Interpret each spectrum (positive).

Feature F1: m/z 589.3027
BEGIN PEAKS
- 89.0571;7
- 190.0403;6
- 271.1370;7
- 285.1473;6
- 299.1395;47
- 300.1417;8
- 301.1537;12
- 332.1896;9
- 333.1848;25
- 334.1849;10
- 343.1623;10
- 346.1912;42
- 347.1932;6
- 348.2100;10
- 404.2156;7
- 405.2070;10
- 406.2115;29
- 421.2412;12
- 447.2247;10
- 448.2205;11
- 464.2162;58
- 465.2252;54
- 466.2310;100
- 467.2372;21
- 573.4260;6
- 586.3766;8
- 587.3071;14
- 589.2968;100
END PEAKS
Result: Fragment formulas: 465.2252 C28H33O6+, 448.2205 C26H30N3O4+, 421.2412 C21H33N4O5+, 343.1623 C19H23N2O4+, 301.1537 C17H21N2O3+, 299.1395 C22H19O+. C33H41N4O6+; most likely C33H40N4O6 as [M+H]+. No structure assigned. Elutes at 4.2 min.
Chance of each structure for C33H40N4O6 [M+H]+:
  CC=C1C(=CC2=NC(=Cc3[nH]c(CC4NC(=O)C(CC)=C4C)c(C)c3CCC(=O)O)C(CCC(=O)O)=C2C)NC(=O)C1C (in silico) 0.12
  none of these 0.88

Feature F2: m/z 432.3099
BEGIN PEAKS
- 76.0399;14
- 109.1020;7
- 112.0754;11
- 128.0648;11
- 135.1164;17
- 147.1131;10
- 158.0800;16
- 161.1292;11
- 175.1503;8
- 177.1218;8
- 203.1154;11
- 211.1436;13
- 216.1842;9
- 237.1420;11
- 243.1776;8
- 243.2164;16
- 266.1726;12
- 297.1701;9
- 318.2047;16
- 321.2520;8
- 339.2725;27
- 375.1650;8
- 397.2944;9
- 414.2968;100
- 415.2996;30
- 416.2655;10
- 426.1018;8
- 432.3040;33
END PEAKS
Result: Peaks explained: 414.2968 C26H40NO3+, 318.2047 C19H28NO3+, 158.0800 C7H12NO3+, 135.1164 C10H15+. Ion formula C26H42NO4+; adduct and structure open. Elutes at 4.5 min.

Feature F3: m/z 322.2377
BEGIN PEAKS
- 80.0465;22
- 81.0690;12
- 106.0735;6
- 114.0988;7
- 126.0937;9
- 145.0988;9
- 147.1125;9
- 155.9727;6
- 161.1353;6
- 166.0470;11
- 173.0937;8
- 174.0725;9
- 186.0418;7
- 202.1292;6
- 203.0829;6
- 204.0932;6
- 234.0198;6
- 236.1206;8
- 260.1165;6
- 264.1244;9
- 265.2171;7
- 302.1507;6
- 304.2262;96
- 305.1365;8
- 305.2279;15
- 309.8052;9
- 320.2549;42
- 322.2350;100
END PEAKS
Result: Assigned ions: 304.2262 C19H30NO2+, 173.0937 C12H13O+, 81.0690 C6H9+. Ion formula C19H32NO3+; adduct and structure open. Elutes at 4.5 min.

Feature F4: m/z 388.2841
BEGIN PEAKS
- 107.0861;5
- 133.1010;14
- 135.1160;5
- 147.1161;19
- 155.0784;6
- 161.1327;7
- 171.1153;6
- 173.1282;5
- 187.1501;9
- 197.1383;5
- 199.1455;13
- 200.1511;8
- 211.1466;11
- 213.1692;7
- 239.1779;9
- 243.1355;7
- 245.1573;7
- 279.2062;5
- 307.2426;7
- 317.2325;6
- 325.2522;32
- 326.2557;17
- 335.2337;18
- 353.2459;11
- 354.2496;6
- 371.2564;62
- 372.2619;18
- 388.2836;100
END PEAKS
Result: Fragment formulas: 371.2564 C24H35O3+, 335.2337 C24H31O+, 211.1466 C16H19+, 199.1455 C15H19+, 147.1161 C11H15+, 133.1010 C10H13+. Ion formula C24H38NO3+; adduct and structure open. Class: Steroids and steroid derivatives. Elutes at 4.6 min.
Chance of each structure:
  3-Oxo-5beta-chola-7,9(11)-dien-24-oic Acid, CC(CCC(=O)O)C1CCC2C3=CCC4CC(=O)CCC4(C)C3=CCC21C as [M+NH4]+ 0.07
  CC(CCC(N)=O)C1CCC2C3CCC4CC(=O)CCC4(C)C3CC(=O)C12C as [M+H]+ 0.06
  CC(CCC(=O)O)C1CCC2C3C=CC4C=CCCC4(C)C3CC(=O)C12C as [M+NH4]+ (in silico) 0.05
  none of these 0.82

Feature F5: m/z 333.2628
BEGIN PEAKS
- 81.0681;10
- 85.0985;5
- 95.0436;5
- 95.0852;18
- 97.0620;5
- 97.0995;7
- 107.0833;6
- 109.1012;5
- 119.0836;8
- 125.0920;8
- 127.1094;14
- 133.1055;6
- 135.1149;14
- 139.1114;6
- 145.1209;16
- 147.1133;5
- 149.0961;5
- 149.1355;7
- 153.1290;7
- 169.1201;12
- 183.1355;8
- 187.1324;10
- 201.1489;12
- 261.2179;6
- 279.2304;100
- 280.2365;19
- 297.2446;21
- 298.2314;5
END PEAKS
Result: Fragment formulas: 279.2304 C18H31O2+, 145.1209 C8H17O2+, 95.0852 C7H11+. C18H37O5+; most likely C18H36O5 as [M+H]+. No structure assigned. Class: Fatty Acyls. Elutes at 4.8 min.
Chance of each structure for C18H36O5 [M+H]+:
  10,11,12-trihydroxyoctadecanoic acid, CCCCCCC(O)C(O)C(O)CCCCCCCCC(=O)O 0.09
  9,11,12-trihydroxyoctadecanoic acid, CCCCCCC(O)C(O)CC(O)CCCCCCCC(=O)O 0.04
  9,10,12-trihydroxyoctadecanoic acid, CCCCCCC(O)CC(O)C(O)CCCCCCCC(=O)O 0.04
  Isophloionolic acid, O=C(O)CCCCCCCC(O)C(O)CCCCCCCCO 0.03
  none of these 0.80

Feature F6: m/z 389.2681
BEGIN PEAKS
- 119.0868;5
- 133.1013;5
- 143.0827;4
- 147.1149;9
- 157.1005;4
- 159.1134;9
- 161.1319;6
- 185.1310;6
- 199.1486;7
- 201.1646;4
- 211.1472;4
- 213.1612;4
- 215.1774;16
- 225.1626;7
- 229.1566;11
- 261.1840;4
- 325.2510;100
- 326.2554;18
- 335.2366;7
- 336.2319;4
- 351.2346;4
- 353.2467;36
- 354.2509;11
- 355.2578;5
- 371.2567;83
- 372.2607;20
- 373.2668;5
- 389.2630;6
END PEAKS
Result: Assigned ions: 371.2567 C24H35O3+, 353.2467 C24H33O2+, 325.2510 C23H33O+, 215.1774 C16H23+. Ion formula C24H37O4+; adduct and structure open. Elutes at 5.0 min.

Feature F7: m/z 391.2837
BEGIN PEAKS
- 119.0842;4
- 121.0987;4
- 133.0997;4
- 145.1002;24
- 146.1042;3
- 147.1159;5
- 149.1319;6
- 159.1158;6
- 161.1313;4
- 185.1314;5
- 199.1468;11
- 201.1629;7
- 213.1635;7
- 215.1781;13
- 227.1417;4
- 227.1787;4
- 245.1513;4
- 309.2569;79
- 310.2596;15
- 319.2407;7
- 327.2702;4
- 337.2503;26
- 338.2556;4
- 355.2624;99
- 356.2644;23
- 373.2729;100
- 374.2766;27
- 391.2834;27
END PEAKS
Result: Neutral losses: H2O (water) to 373.2729, H4O2 (two waters) to 355.2624. Level 2: 12-Ketolithocholic acid | C24H38O4 | [M+H]+ | CC(CCC(=O)O)C1CCC2C3CCC4CC(O)CCC4(C)C3CC(=O)C12C. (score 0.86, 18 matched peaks). Elutes at 5.1 min.

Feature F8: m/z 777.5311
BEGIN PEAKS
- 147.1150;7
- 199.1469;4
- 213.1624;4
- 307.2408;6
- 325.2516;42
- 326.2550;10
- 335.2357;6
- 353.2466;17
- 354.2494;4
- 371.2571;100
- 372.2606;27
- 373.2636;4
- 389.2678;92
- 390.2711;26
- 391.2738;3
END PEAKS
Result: Main product ions: 389.2678 C24H37O4+, 371.2571 C24H35O3+, 353.2466 C24H33O2+, 325.2516 C23H33O+. Ion formula C48H73O8+; adduct and structure open. Elutes at 5.1 min.

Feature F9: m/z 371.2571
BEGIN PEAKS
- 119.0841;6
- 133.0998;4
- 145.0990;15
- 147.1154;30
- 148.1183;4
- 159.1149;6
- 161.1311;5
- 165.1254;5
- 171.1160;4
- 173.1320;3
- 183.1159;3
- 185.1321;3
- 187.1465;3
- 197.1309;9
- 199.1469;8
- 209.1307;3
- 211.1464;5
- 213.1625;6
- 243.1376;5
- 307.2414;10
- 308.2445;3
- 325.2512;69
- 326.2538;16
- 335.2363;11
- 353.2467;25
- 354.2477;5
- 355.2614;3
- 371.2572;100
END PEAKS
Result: Ion formula C24H35O3+; adduct and structure open. Elutes at 5.1 min.

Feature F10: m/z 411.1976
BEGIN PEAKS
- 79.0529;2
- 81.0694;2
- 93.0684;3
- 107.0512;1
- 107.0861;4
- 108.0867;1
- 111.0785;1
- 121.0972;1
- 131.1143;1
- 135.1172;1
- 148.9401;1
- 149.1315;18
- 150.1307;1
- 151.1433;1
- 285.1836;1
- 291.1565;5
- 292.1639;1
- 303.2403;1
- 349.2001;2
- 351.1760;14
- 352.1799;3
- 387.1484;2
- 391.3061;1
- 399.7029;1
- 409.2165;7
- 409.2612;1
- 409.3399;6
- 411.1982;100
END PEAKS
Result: C19H32NaO8+; most likely C19H32O8 as [M+Na]+. No structure assigned. Elutes at 5.2 min.

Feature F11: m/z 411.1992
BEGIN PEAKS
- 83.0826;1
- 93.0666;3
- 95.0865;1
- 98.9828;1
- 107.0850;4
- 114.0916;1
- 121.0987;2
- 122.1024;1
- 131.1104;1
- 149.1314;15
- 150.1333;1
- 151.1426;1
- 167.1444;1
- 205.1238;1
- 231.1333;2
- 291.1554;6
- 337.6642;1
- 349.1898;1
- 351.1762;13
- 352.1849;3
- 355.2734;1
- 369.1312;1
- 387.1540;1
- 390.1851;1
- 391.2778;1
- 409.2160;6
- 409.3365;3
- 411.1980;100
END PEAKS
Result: Assigned ions: 231.1333 C13H20NaO2+, 149.1314 C11H17+, 107.0850 C8H11+. C19H32NaO8+; most likely C19H32O8 as [M+Na]+. No structure assigned. Elutes at 5.2 min.

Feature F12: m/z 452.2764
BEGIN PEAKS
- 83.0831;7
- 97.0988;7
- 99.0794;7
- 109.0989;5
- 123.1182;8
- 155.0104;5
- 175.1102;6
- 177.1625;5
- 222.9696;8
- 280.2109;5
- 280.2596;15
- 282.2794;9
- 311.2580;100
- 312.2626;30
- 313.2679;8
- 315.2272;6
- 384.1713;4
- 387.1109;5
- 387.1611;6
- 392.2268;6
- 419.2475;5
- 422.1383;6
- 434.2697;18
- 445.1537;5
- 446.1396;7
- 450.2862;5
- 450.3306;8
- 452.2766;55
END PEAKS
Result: Fragments: 280.2596 C18H34NO+, 177.1625 C13H21+, 175.1102 C12H15O+, 99.0794 C6H11O+. Fragments are those of a lysophosphatidylethanolamine. Mass fits LPE 16:1, C21H42NO7P, as [M+H]+. Elutes at 5.4 min.

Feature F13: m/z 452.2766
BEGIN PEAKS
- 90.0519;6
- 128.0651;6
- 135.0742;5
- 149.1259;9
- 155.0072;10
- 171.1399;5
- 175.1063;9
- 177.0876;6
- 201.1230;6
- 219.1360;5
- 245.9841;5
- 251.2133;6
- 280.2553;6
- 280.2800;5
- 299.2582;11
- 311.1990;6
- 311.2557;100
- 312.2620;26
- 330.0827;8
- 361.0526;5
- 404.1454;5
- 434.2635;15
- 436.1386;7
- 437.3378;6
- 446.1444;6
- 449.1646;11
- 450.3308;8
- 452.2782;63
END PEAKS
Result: Assigned ions: 434.2635 C21H41NO6P+, 311.2557 C19H35O3+, 219.1360 C14H19O2+. Fragments are those of a lysophosphatidylethanolamine. Mass fits LPE 16:1, C21H42NO7P, as [M+H]+. Elutes at 5.4 min.

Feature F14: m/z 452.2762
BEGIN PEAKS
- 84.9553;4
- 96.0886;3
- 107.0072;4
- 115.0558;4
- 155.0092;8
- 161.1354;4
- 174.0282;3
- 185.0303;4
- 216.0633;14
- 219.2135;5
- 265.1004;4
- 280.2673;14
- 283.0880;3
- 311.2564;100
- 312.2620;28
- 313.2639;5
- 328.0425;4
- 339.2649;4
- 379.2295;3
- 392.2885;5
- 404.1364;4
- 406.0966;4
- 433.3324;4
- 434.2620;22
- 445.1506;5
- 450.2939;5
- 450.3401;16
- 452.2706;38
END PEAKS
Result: Main product ions: 434.2620 C21H41NO6P+, 311.2564 C19H35O3+, 155.0092 C3H8O5P+. Fragments are those of a lysophosphatidylethanolamine. Mass fits LPE 16:1, C21H42NO7P, as [M+H]+. Elutes at 5.4 min.

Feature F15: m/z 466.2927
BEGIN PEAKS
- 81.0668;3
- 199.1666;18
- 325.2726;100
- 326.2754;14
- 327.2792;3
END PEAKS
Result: Main product ions: 325.2726 C20H37O3+, 199.1666 C12H23O2+. lysophosphatidylethanolamine; LPE 17:1; C22H44NO7P; [M+H]+. Elutes at 5.6 min.

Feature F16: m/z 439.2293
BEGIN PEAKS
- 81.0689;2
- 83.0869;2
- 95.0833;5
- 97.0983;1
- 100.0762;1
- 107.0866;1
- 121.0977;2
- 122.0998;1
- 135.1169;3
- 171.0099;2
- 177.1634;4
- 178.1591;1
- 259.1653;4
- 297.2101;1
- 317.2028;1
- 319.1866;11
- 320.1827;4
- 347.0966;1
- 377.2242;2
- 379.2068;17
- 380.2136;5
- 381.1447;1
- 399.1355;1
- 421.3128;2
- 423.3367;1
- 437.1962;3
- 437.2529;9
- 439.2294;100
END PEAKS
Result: Main product ions: 259.1653 C15H24NaO2+, 177.1634 C13H21+, 81.0689 C6H9+. C21H36NaO8+; most likely C21H36O8 as [M+Na]+. No structure assigned. Elutes at 5.7 min.

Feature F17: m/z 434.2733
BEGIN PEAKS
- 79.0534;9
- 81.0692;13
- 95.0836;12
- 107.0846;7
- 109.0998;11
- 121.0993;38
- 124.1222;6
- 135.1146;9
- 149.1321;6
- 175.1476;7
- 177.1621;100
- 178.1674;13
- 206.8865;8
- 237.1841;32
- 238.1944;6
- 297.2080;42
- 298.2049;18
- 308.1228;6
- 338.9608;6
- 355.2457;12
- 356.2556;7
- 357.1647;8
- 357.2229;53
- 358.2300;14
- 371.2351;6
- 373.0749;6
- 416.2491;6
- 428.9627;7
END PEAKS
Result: Peaks explained: 357.2229 C19H33O6+, 355.2457 C20H35O5+, 237.1841 C15H25O2+, 177.1621 C13H21+, 121.0993 C9H13+, 81.0692 C6H9+. Ion formula C21H40NO8+; adduct and structure open. Class: Carboxylic acids and derivatives. Elutes at 5.7 min.

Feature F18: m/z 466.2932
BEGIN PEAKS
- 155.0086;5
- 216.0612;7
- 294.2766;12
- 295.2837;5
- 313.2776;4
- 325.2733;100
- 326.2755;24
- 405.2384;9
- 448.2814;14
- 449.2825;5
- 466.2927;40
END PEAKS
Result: Fragment formulas: 405.2384 C20H38O6P+, 294.2766 C19H36NO+, 216.0612 C5H15NO6P+, 155.0086 C3H8O5P+. LPE 17:1, C22H44NO7P, [M+H]+; lysophosphatidylethanolamine by its class-specific fragments. Elutes at 5.7 min.

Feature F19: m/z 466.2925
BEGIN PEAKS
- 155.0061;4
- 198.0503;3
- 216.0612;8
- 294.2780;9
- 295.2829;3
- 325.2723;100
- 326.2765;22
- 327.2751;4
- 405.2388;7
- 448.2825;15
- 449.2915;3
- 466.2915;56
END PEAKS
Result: Assigned ions: 405.2388 C20H38O6P+, 325.2723 C20H37O3+, 294.2780 C19H36NO+, 216.0612 C5H15NO6P+. Lipid: LPE 17:1 (C22H44NO7P, [M+H]+). Elutes at 5.7 min.

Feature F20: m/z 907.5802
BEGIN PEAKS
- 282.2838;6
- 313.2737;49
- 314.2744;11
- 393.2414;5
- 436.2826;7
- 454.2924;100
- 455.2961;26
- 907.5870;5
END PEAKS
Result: Fragment formulas: 454.2924 C28H40NO4+, 436.2826 C28H38NO3+. Ion formula C42H89N2O14P2+; adduct and structure open. Elutes at 5.8 min.

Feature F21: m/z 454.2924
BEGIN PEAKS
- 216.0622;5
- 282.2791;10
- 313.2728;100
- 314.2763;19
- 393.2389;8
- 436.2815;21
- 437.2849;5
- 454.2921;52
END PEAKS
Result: Fragments: 393.2389 C19H38O6P+, 313.2728 C19H37O3+, 216.0622 C5H15NO6P+. Fragments are those of a lysophosphatidylethanolamine. Mass fits LPE 16:0, C21H44NO7P, as [M+H]+. Elutes at 5.8 min.

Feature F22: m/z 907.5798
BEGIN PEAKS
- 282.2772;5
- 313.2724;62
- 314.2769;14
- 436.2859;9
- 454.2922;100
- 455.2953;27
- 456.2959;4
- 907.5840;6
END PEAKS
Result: Peaks explained: 454.2922 C28H40NO4+, 282.2772 C18H36NO+. Ion formula C42H89N2O14P2+; adduct and structure open. Elutes at 5.8 min.

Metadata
Organism or sample type: Homo sapiens
Acquired on: maXis impact HD
Material: stool (fecal swab)
Method: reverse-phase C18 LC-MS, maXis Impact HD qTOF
Extract: 90% ethanol-water
Project: American Gut Phase 1 - Metabolomics
Keywords: human, stool, fecal, metabolome
MassIVE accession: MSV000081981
